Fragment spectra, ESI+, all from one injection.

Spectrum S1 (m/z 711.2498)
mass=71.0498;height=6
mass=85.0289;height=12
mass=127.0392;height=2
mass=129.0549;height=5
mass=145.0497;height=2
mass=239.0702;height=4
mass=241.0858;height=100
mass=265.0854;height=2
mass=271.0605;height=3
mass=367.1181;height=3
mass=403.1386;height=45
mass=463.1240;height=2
C33H43O17+; most likely C33H42O17 as [M+H]+. No structure assigned. tR 278 s.
Annotated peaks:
71.0498 = C4H7O+
85.0289 = C4H5O2+
129.0549 = C6H9O3+
239.0702 = C15H11O3+
241.0858 = C15H13O3+
403.1386 = C21H23O8+

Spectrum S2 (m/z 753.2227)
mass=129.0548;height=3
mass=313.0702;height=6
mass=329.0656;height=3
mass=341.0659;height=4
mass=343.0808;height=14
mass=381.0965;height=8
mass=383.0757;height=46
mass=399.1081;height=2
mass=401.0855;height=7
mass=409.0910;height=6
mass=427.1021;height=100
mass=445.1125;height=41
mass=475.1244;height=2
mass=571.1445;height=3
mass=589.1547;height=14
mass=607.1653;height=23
C34H41O19+; most likely C34H40O19 as [M+H]+. No structure assigned. Likely class: Flavonoids. tR 274 s.
Annotated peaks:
313.0702 = C17H13O6+
343.0808 = C18H15O7+
381.0965 = C21H17O7+
383.0757 = C20H15O8+
401.0855 = C20H17O9+
409.0910 = C22H17O8+
427.1021 = C22H19O9+
445.1125 = C22H21O10+
589.1547 = C28H29O14+
607.1653 = C28H31O15+

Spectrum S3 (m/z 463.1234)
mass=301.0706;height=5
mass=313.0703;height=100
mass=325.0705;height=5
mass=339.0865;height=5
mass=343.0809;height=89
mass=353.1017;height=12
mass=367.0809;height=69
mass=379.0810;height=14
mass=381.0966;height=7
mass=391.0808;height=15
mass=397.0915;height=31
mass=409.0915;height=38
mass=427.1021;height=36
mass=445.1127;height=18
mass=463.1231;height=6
Ion formula C22H23O11+; adduct and structure open. Likely class: Flavonoids. tR 274 s.
Annotated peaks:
301.0706 = C16H13O6+
313.0703 = C17H13O6+
325.0705 = C18H13O6+
339.0865 = C19H15O6+
343.0809 = C18H15O7+
353.1017 = C20H17O6+
367.0809 = C20H15O7+
379.0810 = C21H15O7+
381.0966 = C21H17O7+
391.0808 = C22H15O7+
397.0915 = C21H17O8+
409.0915 = C22H17O8+
427.1021 = C22H19O9+
445.1127 = C22H21O10+
463.1231 = precursor

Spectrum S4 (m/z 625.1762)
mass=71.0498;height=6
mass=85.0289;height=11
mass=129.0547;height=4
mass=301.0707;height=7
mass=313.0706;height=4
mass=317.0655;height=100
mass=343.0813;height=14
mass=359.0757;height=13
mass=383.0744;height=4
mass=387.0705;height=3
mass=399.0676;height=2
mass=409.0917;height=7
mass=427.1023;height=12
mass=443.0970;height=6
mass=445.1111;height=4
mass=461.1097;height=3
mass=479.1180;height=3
Ion formula C28H33O16+; adduct and structure open. Likely class: Flavonoids. tR 277 s.
Annotated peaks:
71.0498 = C4H7O+
85.0289 = C4H5O2+
129.0547 = C6H9O3+
301.0707 = C16H13O6+
317.0655 = C16H13O7+
343.0813 = C18H15O7+
359.0757 = C18H15O8+
427.1023 = C22H19O9+
443.0970 = C22H19O10+
445.1111 = C22H21O10+

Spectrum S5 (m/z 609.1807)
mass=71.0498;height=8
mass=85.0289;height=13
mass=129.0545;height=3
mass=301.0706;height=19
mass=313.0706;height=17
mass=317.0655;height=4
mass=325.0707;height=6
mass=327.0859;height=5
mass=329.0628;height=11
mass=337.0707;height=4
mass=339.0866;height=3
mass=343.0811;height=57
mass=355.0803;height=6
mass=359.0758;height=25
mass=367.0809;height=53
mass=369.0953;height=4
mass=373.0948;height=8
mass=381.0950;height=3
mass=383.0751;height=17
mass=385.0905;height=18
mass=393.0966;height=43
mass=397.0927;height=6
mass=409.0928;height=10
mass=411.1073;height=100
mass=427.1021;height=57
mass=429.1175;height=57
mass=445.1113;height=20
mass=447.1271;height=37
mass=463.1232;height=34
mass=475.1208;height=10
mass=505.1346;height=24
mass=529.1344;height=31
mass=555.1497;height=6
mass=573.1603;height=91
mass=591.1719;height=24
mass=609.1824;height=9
C28H33O15+; most likely C28H32O15 as [M+H]+. No structure assigned. Likely class: Flavonoids. tR 276 s.
Annotated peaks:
71.0498 = C4H7O+
85.0289 = C4H5O2+
301.0706 = C16H13O6+
313.0706 = C17H13O6+
317.0655 = C16H13O7+
325.0707 = C18H13O6+
327.0859 = C18H15O6+
343.0811 = C18H15O7+
355.0803 = C19H15O7+
359.0758 = C18H15O8+
367.0809 = C20H15O7+
383.0751 = C20H15O8+
385.0905 = C20H17O8+
397.0927 = C21H17O8+
411.1073 = C22H19O8+
427.1021 = C22H19O9+
429.1175 = C22H21O9+
445.1113 = C22H21O10+
447.1271 = C22H23O10+
463.1232 = C22H23O11+
505.1346 = C24H25O12+
529.1344 = C26H25O12+
555.1497 = C28H27O12+
573.1603 = C28H29O13+
591.1719 = C28H31O14+
609.1824 = precursor

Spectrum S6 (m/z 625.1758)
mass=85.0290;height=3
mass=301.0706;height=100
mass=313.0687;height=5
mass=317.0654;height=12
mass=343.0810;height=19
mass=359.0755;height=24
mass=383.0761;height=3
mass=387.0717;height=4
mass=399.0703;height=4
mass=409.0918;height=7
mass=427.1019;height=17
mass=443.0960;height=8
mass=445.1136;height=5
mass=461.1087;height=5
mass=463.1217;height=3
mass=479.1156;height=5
Ion formula C28H33O16+; adduct and structure open. tR 275 s.
Annotated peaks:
301.0706 = C16H13O6+
317.0654 = C16H13O7+
343.0810 = C18H15O7+
359.0755 = C18H15O8+
399.0703 = C20H15O9+
427.1019 = C22H19O9+
443.0960 = C22H19O10+
445.1136 = C22H21O10+
461.1087 = C22H21O11+

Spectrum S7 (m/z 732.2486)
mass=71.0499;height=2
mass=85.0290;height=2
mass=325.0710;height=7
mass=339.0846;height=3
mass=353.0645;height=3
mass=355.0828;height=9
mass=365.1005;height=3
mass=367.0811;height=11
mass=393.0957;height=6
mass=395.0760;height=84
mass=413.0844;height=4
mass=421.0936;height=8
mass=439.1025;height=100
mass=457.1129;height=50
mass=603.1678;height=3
Unassigned. tR 276 s.

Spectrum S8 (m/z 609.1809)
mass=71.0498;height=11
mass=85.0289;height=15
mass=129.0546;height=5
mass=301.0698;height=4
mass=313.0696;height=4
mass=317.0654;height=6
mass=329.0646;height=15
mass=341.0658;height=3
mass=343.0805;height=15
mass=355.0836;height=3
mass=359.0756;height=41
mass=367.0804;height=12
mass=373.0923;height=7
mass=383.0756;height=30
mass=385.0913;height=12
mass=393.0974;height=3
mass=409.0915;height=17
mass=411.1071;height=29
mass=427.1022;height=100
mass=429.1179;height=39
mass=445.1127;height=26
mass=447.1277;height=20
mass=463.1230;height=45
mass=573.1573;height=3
Ion formula C28H33O15+; adduct and structure open. Likely class: Flavonoids. tR 275 s.
Annotated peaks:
71.0498 = C4H7O+
85.0289 = C4H5O2+
129.0546 = C6H9O3+
317.0654 = C16H13O7+
329.0646 = C17H13O7+
343.0805 = C18H15O7+
359.0756 = C18H15O8+
367.0804 = C20H15O7+
373.0923 = C19H17O8+
383.0756 = C20H15O8+
385.0913 = C20H17O8+
411.1071 = C22H19O8+
427.1022 = C22H19O9+
429.1179 = C22H21O9+
445.1127 = C22H21O10+
447.1277 = C22H23O10+
463.1230 = C22H23O11+

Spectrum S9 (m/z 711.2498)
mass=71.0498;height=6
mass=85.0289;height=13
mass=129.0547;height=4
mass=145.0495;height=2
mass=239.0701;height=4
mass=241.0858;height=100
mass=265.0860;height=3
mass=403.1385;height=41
C33H43O17+; most likely C33H42O17 as [M+H]+. No structure assigned. tR 277 s.
Annotated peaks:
71.0498 = C4H7O+
85.0289 = C4H5O2+
129.0547 = C6H9O3+
239.0701 = C15H11O3+
241.0858 = C15H13O3+
403.1385 = C21H23O8+

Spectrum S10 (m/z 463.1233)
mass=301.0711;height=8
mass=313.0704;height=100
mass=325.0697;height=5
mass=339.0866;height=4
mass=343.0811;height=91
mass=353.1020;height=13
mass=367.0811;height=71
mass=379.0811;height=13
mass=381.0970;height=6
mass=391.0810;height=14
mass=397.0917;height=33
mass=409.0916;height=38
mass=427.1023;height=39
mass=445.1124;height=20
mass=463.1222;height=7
Ion formula C22H23O11+; adduct and structure open. Likely class: Flavonoids. tR 278 s.
Annotated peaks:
301.0711 = C16H13O6+
313.0704 = C17H13O6+
325.0697 = C18H13O6+
339.0866 = C19H15O6+
343.0811 = C18H15O7+
353.1020 = C20H17O6+
367.0811 = C20H15O7+
379.0811 = C21H15O7+
381.0970 = C21H17O7+
391.0810 = C22H15O7+
397.0917 = C21H17O8+
409.0916 = C22H17O8+
427.1023 = C22H19O9+
445.1124 = C22H21O10+
463.1222 = precursor

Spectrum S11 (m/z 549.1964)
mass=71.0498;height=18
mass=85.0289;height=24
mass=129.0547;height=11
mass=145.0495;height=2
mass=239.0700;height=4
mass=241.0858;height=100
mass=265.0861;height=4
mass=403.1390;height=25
C27H33O12+; most likely C27H32O12 as [M+H]+. No structure assigned. tR 278 s.
Annotated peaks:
71.0498 = C4H7O+
85.0289 = C4H5O2+
129.0547 = C6H9O3+
241.0858 = C15H13O3+
403.1390 = C21H23O8+

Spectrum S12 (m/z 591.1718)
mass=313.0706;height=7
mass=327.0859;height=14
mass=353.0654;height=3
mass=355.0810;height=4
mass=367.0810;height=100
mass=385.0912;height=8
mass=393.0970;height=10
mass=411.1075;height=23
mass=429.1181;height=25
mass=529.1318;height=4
Ion formula C28H31O14+; adduct and structure open. Likely class: Flavonoids. tR 276 s.
Annotated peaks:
313.0706 = C17H13O6+
327.0859 = C18H15O6+
367.0810 = C20H15O7+
385.0912 = C20H17O8+
393.0970 = C22H17O7+
411.1075 = C22H19O8+
429.1181 = C22H21O9+

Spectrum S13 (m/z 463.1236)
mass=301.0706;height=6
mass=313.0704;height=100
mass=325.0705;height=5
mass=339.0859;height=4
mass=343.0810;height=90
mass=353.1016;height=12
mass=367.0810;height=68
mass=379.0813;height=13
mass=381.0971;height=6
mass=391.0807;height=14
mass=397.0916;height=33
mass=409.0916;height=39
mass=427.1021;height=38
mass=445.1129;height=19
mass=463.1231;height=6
Ion formula C22H23O11+; adduct and structure open. Likely class: Flavonoids. tR 276 s.
Annotated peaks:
301.0706 = C16H13O6+
313.0704 = C17H13O6+
325.0705 = C18H13O6+
339.0859 = C19H15O6+
343.0810 = C18H15O7+
353.1016 = C20H17O6+
367.0810 = C20H15O7+
379.0813 = C21H15O7+
381.0971 = C21H17O7+
391.0807 = C22H15O7+
397.0916 = C21H17O8+
409.0916 = C22H17O8+
427.1021 = C22H19O9+
445.1129 = C22H21O10+
463.1231 = precursor

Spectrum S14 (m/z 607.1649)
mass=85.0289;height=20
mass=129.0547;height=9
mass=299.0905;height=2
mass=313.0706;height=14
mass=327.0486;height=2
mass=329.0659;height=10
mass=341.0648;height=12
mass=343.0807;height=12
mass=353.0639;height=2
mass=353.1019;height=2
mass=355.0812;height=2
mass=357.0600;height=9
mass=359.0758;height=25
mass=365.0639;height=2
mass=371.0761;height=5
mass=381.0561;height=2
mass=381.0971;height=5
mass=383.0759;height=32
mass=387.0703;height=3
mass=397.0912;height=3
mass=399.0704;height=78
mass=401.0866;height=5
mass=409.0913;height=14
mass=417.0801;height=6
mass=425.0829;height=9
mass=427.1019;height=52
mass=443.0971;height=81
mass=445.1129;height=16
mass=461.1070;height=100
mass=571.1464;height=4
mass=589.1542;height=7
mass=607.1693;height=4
Ion formula C28H31O15+; adduct and structure open. Likely class: Flavonoids. tR 275 s.
Annotated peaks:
85.0289 = C4H5O2+
129.0547 = C6H9O3+
313.0706 = C17H13O6+
329.0659 = C17H13O7+
341.0648 = C18H13O7+
343.0807 = C18H15O7+
357.0600 = C18H13O8+
359.0758 = C18H15O8+
371.0761 = C19H15O8+
381.0971 = C21H17O7+
383.0759 = C20H15O8+
399.0704 = C20H15O9+
401.0866 = C20H17O9+
409.0913 = C22H17O8+
417.0801 = C20H17O10+
427.1019 = C22H19O9+
443.0971 = C22H19O10+
445.1129 = C22H21O10+
461.1070 = C22H21O11+
589.1542 = C28H29O14+
607.1693 = precursor

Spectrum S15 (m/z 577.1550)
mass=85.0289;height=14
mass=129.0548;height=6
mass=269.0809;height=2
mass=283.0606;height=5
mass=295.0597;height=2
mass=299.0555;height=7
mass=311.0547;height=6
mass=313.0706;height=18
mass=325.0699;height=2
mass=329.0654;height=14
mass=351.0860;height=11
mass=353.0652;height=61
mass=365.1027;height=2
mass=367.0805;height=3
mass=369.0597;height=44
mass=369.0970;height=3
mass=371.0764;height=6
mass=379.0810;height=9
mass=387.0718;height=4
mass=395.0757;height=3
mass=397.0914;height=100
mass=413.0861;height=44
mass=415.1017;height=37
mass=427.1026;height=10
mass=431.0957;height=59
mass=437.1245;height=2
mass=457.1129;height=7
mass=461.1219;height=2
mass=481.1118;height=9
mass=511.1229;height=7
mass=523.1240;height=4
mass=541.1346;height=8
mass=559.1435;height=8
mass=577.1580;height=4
Ion formula C27H29O14+; adduct and structure open. Likely class: Flavonoids. tR 276 s.
Annotated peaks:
85.0289 = C4H5O2+
129.0548 = C6H9O3+
283.0606 = C16H11O5+
299.0555 = C16H11O6+
311.0547 = C17H11O6+
313.0706 = C17H13O6+
329.0654 = C17H13O7+
351.0860 = C20H15O6+
353.0652 = C19H13O7+
369.0597 = C19H13O8+
371.0764 = C19H15O8+
379.0810 = C21H15O7+
397.0914 = C21H17O8+
413.0861 = C21H17O9+
415.1017 = C21H19O9+
427.1026 = C22H19O9+
431.0957 = C21H19O10+
457.1129 = C23H21O10+
481.1118 = C25H21O10+
511.1229 = C26H23O11+
523.1240 = C27H23O11+
541.1346 = C27H25O12+
559.1435 = C27H27O13+
577.1580 = precursor

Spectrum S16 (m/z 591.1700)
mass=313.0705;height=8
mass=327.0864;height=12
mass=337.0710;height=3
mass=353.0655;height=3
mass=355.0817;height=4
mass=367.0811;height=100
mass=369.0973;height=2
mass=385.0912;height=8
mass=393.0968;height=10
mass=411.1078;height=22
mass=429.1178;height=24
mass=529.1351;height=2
Ion formula C28H31O14+; adduct and structure open. Likely class: Flavonoids. tR 275 s.
Annotated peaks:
313.0705 = C17H13O6+
327.0864 = C18H15O6+
355.0817 = C19H15O7+
367.0811 = C20H15O7+
385.0912 = C20H17O8+
393.0968 = C22H17O7+
411.1078 = C22H19O8+
429.1178 = C22H21O9+

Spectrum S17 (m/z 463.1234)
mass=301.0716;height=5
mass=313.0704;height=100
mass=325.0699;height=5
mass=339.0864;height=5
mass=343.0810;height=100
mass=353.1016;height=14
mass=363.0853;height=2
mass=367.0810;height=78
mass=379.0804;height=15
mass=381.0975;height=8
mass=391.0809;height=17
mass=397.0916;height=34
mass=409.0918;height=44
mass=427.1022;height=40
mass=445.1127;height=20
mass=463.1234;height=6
Ion formula C22H23O11+; adduct and structure open. Likely class: Flavonoids. tR 277 s.
Annotated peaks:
301.0716 = C16H13O6+
313.0704 = C17H13O6+
325.0699 = C18H13O6+
339.0864 = C19H15O6+
343.0810 = C18H15O7+
353.1016 = C20H17O6+
367.0810 = C20H15O7+
379.0804 = C21H15O7+
381.0975 = C21H17O7+
391.0809 = C22H15O7+
397.0916 = C21H17O8+
409.0918 = C22H17O8+
427.1022 = C22H19O9+
445.1127 = C22H21O10+
463.1234 = precursor

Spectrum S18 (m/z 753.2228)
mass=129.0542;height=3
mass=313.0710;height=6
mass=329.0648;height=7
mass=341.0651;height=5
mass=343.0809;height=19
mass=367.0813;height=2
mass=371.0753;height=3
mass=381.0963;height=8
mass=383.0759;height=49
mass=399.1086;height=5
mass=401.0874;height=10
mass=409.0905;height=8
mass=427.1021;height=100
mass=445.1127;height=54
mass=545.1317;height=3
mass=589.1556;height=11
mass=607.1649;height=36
C34H41O19+; most likely C34H40O19 as [M+H]+. No structure assigned. Likely class: Flavonoids. tR 275 s.
Annotated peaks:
313.0710 = C17H13O6+
329.0648 = C17H13O7+
341.0651 = C18H13O7+
343.0809 = C18H15O7+
381.0963 = C21H17O7+
383.0759 = C20H15O8+
399.1086 = C21H19O8+
401.0874 = C20H17O9+
409.0905 = C22H17O8+
427.1021 = C22H19O9+
445.1127 = C22H21O10+
589.1556 = C28H29O14+
607.1649 = C28H31O15+

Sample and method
Sample origin: Senna hebecarpa
MS platform: Orbitrap Fusion
Setting: botanical garden, adult live plants
Study: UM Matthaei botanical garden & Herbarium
